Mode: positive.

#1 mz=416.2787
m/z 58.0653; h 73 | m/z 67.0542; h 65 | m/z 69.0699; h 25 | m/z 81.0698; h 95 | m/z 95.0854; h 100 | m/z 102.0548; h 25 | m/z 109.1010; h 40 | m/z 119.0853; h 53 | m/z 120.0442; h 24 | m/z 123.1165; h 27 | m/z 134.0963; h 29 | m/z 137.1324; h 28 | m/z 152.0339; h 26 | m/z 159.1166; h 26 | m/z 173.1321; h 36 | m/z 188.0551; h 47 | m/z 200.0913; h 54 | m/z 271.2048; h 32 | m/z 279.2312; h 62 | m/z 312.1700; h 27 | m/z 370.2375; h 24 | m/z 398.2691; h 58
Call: Likely formula C25H37NO4 ([M+H]+, ion C25H38NO4+). Estimated probability 0.86. Retention 453 s.
Peaks:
- m/z 398.2691 C25H36NO3+ loss of H2O
- m/z 370.2375 C23H32NO3+ loss of C2H6O
- m/z 279.2312 C18H31O2+
- m/z 271.2048 C19H27O+
- m/z 200.0913 C9H14NO4+
- m/z 173.1321 C13H17+
- m/z 159.1166 C12H15+
- m/z 152.0339 C7H6NO3+
- m/z 137.1324 C10H17+
- m/z 134.0963 C9H12N+
- m/z 123.1165 C9H15+
- m/z 120.0442 C7H6NO+
- m/z 119.0853 C9H11+
- m/z 109.1010 C8H13+
- m/z 102.0548 C4H8NO2+
- m/z 95.0854 C7H11+
- m/z 81.0698 C6H9+
- m/z 69.0699 C5H9+
- m/z 67.0542 C5H7+
- m/z 58.0653 C3H8N+

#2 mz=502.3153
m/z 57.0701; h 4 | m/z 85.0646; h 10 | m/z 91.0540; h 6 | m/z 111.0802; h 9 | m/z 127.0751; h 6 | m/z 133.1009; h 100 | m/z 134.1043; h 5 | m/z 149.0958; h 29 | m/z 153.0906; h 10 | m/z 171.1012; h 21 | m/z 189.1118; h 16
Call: [M+NH4]+ of C29H40O6; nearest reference CCCc1ccc(C2OC(C(O)CO)C3OC(c4ccc(CCC)cc4)OC(CCC)C3O2)cc1, or a close isomer. Belongs to Benzenoids / Benzene and substituted derivatives. Retention 457 s.
Peaks:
- m/z 189.1118 C9H17O4+
- m/z 171.1012 C9H15O3+
- m/z 153.0906 C9H13O2+
- m/z 149.0958 C10H13O+
- m/z 133.1009 C10H13+
- m/z 91.0540 C7H7+
- m/z 85.0646 C5H9O+

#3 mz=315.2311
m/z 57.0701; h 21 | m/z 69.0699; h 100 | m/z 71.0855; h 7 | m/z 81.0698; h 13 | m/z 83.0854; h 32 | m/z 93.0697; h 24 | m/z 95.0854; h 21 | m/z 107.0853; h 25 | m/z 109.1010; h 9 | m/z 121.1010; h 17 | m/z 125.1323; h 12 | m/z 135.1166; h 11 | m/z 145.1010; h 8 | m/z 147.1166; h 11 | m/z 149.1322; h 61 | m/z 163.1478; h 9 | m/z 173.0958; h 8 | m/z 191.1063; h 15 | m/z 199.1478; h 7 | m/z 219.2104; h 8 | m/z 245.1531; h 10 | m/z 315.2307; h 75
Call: Composition C21H31O2+; not identified further. Estimated probability 1.00. Retention 456 s.
Peaks:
- m/z 315.2307 C21H31O2+ precursor
- m/z 245.1531 C16H21O2+ loss of C5H10
- m/z 219.2104 C16H27+ loss of C5H4O2
- m/z 199.1478 C15H19+
- m/z 191.1063 C12H15O2+
- m/z 173.0958 C12H13O+
- m/z 163.1478 C12H19+
- m/z 149.1322 C11H17+
- m/z 147.1166 C11H15+
- m/z 145.1010 C11H13+
- m/z 135.1166 C10H15+
- m/z 125.1323 C9H17+
- m/z 109.1010 C8H13+
- m/z 107.0853 C8H11+
- m/z 95.0854 C7H11+
- m/z 93.0697 C7H9+
- m/z 83.0854 C6H11+
- m/z 81.0698 C6H9+
- m/z 71.0855 C5H11+
- m/z 69.0699 C5H9+
- m/z 57.0701 C4H9+

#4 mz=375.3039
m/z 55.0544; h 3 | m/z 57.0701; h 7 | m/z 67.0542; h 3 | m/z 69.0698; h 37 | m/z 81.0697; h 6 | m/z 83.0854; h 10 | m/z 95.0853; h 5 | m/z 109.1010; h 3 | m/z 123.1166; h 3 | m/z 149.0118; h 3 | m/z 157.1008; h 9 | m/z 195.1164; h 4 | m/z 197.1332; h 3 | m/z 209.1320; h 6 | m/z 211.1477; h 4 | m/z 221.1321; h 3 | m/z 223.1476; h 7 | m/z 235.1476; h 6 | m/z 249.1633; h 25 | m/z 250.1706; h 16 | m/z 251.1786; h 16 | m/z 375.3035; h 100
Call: Composition C28H39+; not identified further. Estimated probability 1.00. Retention 452 s.
Peaks:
- m/z 375.3035 C28H39+ precursor
- m/z 251.1786 C19H23+
- m/z 250.1706 C19H22+•
- m/z 249.1633 C19H21+
- m/z 235.1476 C18H19+
- m/z 223.1476 C17H19+
- m/z 221.1321 C17H17+
- m/z 211.1477 C16H19+
- m/z 209.1320 C16H17+
- m/z 195.1164 C15H15+
- m/z 157.1008 C12H13+
- m/z 123.1166 C9H15+
- m/z 109.1010 C8H13+
- m/z 95.0853 C7H11+
- m/z 83.0854 C6H11+
- m/z 81.0697 C6H9+
- m/z 69.0698 C5H9+
- m/z 67.0542 C5H7+
- m/z 57.0701 C4H9+
- m/z 55.0544 C4H7+

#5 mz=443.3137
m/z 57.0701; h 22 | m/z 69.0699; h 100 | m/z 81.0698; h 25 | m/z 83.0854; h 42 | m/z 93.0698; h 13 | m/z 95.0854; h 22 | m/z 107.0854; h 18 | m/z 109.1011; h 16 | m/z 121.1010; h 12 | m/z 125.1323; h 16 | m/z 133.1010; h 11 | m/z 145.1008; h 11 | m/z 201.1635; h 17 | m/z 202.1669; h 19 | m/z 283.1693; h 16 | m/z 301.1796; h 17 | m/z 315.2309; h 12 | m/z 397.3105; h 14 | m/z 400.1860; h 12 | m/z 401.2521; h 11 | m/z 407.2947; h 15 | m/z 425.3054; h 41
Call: Composition C28H43O4+; not identified further. Estimated probability 1.00. Retention 451 s.
Peaks:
- m/z 425.3054 C28H41O3+ loss of H2O
- m/z 407.2947 C28H39O2+ loss of 2 H2O
- m/z 397.3105 C27H41O2+ loss of CH2O2
- m/z 315.2309 C21H31O2+
- m/z 301.1796 C19H25O3+
- m/z 283.1693 C19H23O2+
- m/z 201.1635 C15H21+
- m/z 145.1008 C11H13+
- m/z 133.1010 C10H13+
- m/z 125.1323 C9H17+
- m/z 109.1011 C8H13+
- m/z 107.0854 C8H11+
- m/z 95.0854 C7H11+
- m/z 93.0698 C7H9+
- m/z 83.0854 C6H11+
- m/z 81.0698 C6H9+
- m/z 69.0699 C5H9+
- m/z 57.0701 C4H9+

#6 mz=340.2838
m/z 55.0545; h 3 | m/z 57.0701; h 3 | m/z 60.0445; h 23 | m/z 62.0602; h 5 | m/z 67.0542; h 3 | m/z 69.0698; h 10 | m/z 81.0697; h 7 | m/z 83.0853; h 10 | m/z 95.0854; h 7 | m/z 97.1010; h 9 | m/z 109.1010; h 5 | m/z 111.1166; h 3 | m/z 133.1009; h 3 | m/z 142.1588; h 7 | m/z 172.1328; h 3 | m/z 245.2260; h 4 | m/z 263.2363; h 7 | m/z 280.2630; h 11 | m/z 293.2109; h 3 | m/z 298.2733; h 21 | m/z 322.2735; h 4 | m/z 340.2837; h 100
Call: Likely formula C20H37NO3 ([M+H]+, ion C20H38NO3+). Likely class: Fatty Acyls. Estimated probability 0.80. Retention 453 s.
Peaks:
- m/z 340.2837 C20H38NO3+ precursor
- m/z 322.2735 C20H36NO2+ loss of H2O
- m/z 298.2733 C18H36NO2+ loss of C2H2O
- m/z 280.2630 C18H34NO+ loss of C2H4O2
- m/z 263.2363 C18H31O+ loss of C2H7NO2
- m/z 245.2260 C18H29+ loss of C2H9NO3
- m/z 172.1328 C9H18NO2+
- m/z 142.1588 C9H20N+
- m/z 133.1009 C10H13+
- m/z 111.1166 C8H15+
- m/z 109.1010 C8H13+
- m/z 97.1010 C7H13+
- m/z 95.0854 C7H11+
- m/z 83.0853 C6H11+
- m/z 81.0697 C6H9+
- m/z 69.0698 C5H9+
- m/z 67.0542 C5H7+
- m/z 62.0602 C2H8NO+
- m/z 60.0445 C2H6NO+
- m/z 57.0701 C4H9+
- m/z 55.0545 C4H7+

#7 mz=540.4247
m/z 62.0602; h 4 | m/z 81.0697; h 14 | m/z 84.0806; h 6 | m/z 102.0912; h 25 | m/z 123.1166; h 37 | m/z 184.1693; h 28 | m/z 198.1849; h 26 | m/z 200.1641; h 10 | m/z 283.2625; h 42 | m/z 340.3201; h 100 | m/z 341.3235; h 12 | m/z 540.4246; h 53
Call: Ion formula probably C31H58NO6+. Estimated probability 0.81. Retention 457 s.
Peaks:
- m/z 540.4246 C31H58NO6+ precursor
- m/z 340.3201 C21H42NO2+
- m/z 283.2625 C18H35O2+
- m/z 200.1641 C11H22NO2+
- m/z 198.1849 C12H24NO+
- m/z 184.1693 C11H22NO+
- m/z 123.1166 C9H15+
- m/z 102.0912 C5H12NO+
- m/z 84.0806 C5H10N+
- m/z 81.0697 C6H9+
- m/z 62.0602 C2H8NO+

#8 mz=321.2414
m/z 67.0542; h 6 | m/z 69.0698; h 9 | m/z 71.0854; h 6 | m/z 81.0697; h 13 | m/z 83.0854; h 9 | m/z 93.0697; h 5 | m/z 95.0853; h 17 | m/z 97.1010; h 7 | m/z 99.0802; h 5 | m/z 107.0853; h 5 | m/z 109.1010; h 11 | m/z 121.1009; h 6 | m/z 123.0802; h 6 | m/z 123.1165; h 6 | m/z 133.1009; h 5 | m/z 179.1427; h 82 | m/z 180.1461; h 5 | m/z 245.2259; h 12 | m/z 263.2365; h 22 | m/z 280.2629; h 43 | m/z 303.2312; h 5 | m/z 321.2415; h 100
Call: Composition C20H33O3+; not identified further. Estimated probability 1.00. Retention 449 s.
Peaks:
- m/z 321.2415 C20H33O3+ precursor
- m/z 303.2312 C20H31O2+ loss of H2O
- m/z 263.2365 C18H31O+ loss of C2H2O2
- m/z 245.2259 C18H29+ loss of C2H4O3
- m/z 179.1427 C12H19O+
- m/z 133.1009 C10H13+
- m/z 123.1165 C9H15+
- m/z 123.0802 C8H11O+
- m/z 109.1010 C8H13+
- m/z 107.0853 C8H11+
- m/z 99.0802 C6H11O+
- m/z 97.1010 C7H13+
- m/z 95.0853 C7H11+
- m/z 93.0697 C7H9+
- m/z 83.0854 C6H11+
- m/z 81.0697 C6H9+
- m/z 71.0854 C5H11+
- m/z 69.0698 C5H9+
- m/z 67.0542 C5H7+

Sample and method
Species: Alternaria
Mass spectrometer: Q Exactive
Study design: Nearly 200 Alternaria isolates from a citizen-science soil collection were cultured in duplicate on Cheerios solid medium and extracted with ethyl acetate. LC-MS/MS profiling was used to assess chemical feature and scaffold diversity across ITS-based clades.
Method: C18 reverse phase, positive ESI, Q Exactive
Time: 3 weeks
Material: fungal culture extract
Extract: ethyl acetate
Study: Chemical and Genetic Fungal Diversity
Tags: LCMS, ALTERNARIA
